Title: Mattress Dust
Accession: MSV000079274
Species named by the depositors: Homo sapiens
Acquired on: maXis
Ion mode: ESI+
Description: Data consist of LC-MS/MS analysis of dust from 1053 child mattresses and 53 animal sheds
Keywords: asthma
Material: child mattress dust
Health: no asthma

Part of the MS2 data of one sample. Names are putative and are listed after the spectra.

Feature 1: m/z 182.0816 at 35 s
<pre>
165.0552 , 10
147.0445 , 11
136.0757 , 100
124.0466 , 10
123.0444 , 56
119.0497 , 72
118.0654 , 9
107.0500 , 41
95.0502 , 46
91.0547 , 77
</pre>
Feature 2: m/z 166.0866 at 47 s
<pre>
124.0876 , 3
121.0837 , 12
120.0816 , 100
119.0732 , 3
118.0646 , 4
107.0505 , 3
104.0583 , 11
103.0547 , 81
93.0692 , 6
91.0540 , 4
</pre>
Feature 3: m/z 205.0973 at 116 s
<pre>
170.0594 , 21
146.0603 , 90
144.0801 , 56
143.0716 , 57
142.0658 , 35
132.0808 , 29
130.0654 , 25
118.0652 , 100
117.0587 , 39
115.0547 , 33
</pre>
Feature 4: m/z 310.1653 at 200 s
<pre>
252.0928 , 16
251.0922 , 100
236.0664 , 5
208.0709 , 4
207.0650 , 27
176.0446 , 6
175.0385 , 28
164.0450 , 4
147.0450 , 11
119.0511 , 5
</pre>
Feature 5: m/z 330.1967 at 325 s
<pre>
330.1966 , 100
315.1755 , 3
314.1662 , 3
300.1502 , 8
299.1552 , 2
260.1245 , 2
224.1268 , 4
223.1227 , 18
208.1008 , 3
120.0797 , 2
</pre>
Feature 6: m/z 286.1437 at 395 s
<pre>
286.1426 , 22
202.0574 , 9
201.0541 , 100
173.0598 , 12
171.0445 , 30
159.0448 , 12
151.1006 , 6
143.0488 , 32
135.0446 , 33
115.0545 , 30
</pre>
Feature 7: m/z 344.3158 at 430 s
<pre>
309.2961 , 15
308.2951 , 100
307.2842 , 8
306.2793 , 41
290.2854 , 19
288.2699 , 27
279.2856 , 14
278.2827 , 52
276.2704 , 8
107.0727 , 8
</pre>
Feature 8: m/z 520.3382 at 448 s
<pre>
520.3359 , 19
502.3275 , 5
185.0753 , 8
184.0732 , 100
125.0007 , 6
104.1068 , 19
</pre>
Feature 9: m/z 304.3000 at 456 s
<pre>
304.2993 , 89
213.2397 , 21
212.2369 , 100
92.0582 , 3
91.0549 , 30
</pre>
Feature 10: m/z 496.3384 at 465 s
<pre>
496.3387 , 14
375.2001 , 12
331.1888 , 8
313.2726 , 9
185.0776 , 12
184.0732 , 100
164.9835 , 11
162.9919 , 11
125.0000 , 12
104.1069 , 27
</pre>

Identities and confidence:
1 (182.0816): Level 2: Tyrosine | C9H11NO3 | [M+H]+ | NC(Cc1ccc(O)cc1)C(=O)O.
Peak formulas, by exact mass: m/z 165.0552 C9H9O3+ (loss of NH3); m/z 147.0445 C9H7O2+ (loss of H2O + NH3); m/z 136.0757 C8H10NO+ tyrosine immonium; m/z 123.0444 C7H7O2+ (loss of C2H5NO); m/z 119.0497 C8H7O+ (loss of CH5NO2); m/z 118.0654 C8H8N+ (loss of CH2O2 + H2O); m/z 107.0500 C7H7O+ hydroxybenzyl; m/z 95.0502 C6H7O+ (piece *c1ccc(O)cc1); m/z 91.0547 C7H7+ benzyl/tropylium
2 (166.0866): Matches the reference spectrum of Phenylalanine. Formula C9H11NO2, ion [M+H]+, structure OC(=O)C(N)Cc1ccccc1.
Peak formulas, by exact mass: m/z 120.0816 C8H10N+ phenylalanine immonium; m/z 118.0646 C8H8N+ (loss of CH4O2); m/z 107.0505 C7H7O+ (loss of C2H5NO); m/z 103.0547 C8H7+ (loss of CH5NO2); m/z 93.0692 C7H9+ (piece *Cc1ccccc1); m/z 91.0540 C7H7+ benzyl/tropylium
3 (205.0973): Putatively Tryptophan (C11H12N2O2, [M+H]+): NC(Cc1c[nH]c2ccccc12)C(=O)O.
Peak formulas, by exact mass: m/z 170.0594 C11H8NO+ (loss of H2O + NH3); m/z 146.0603 C9H8NO+ (loss of C2H5NO); m/z 144.0801 C10H10N+ (loss of CH3NO2); m/z 142.0658 C10H8N+ (loss of CH5NO2); m/z 132.0808 C9H10N+ (piece *Cc1c[nH]c2ccccc12); m/z 130.0654 C9H8N+ indolylmethyl (quinolinium); m/z 118.0652 C8H8N+ (piece *c1c[nH]c2ccccc12); m/z 115.0547 C9H7+ (loss of C2H6N2O2)
4 (310.1653): Putatively Sinapine (C16H24NO5, [M]+): C[N+](C)(C)CCOC(=O)C=Cc1cc(OC)c(O)c(OC)c1 No standard was run, so an isomer is possible.
Peak formulas, by exact mass: m/z 251.0922 C13H15O5+ (piece *CCOC(=O)C=Cc1cc(OC)c(O)c(OC)c1); m/z 207.0650 C11H11O4+ (piece *C(=O)C=Cc1cc(OC)c(O)c(OC)c1); m/z 147.0450 C9H7O2+ coumaroyl acylium
5 (330.1967): C22H23N3, seen as [M+H]+. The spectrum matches new fuchsin free base, CC1=CC(=C(c2ccc(N)c(C)c2)c2ccc(N)c(C)c2)C=CC1=N (MSI level 2).
Peak formulas, by exact mass: m/z 330.1966 precursor; m/z 314.1662 C21H20N3+ (loss of CH4); m/z 300.1502 C20H18N3+ (loss of C2H6); m/z 299.1552 C21H19N2+ (loss of CH5N); m/z 223.1227 C15H15N2+ (piece *C(=C1C=CC(=N)C(C)=C1)c1ccc(N)c(C)c1); m/z 120.0797 C8H10N+
6 (286.1437): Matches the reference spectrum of Piperine. Formula C17H19NO3, ion [M+H]+, structure O=C(C=CC=Cc1ccc2c(c1)OCO2)N1CCCCC1. No standard was run, so an isomer is possible.
Peak formulas, by exact mass: m/z 286.1426 precursor; m/z 201.0541 C12H9O3+ (piece *C(=O)C=CC=Cc1ccc2c(c1)OCO2); m/z 173.0598 C11H9O2+ (piece *C=CC=Cc1ccc2c(c1)OCO2); m/z 171.0445 C11H7O2+; m/z 159.0448 C10H7O2+; m/z 143.0488 C10H7O+; m/z 135.0446 C8H7O2+; m/z 115.0545 C9H7+
7 (344.3158): C20H42NO3+; most likely C20H41NO3 as [M+H]+. No structure assigned.
Peak formulas, by exact mass: m/z 308.2951 C20H38NO+ (loss of 2 H2O); m/z 290.2854 C20H36N+ (loss of 3 H2O); m/z 278.2827 C19H36N+ (loss of CH6O3); m/z 276.2704 C19H34N+ (loss of CH8O3)
8 (520.3382): lysophosphatidylcholine; LPC 18:2; C26H50NO7P; [M+H]+. The chain is known only by its carbons and double bonds.
Peak formulas, by exact mass: m/z 520.3359 precursor; m/z 502.3275 C26H49NO6P+ (loss of H2O); m/z 184.0732 C5H15NO4P+; m/z 125.0007 C2H6O4P+; m/z 104.1068 C5H14NO+
9 (304.3000): [M]+ of C21H38N: Benzododecinium, CCCCCCCCCCCC[N+](C)(C)Cc1ccccc1, or an isomer much like it. Class: Benzene and substituted derivatives.
Candidates for C21H38N [M]+, with the chance of each: 0.97 Benzododecinium, CCCCCCCCCCCC[N+](C)(C)Cc1ccccc1; 0.03 not listed
Peak formulas, by exact mass: m/z 304.2993 precursor; m/z 212.2369 C14H30N+ (loss of C7H8); m/z 91.0549 C7H7+
10 (496.3384): Fragments are those of a lysophosphatidylcholine. Mass fits LPC 16:0, C24H50NO7P, as [M+H]+.
Peak formulas, by exact mass: m/z 496.3387 precursor; m/z 331.1888 C13H32O7P+; m/z 313.2726 C19H37O3+; m/z 184.0732 C5H15NO4P+; m/z 125.0000 C2H6O4P+; m/z 104.1069 C5H14NO+
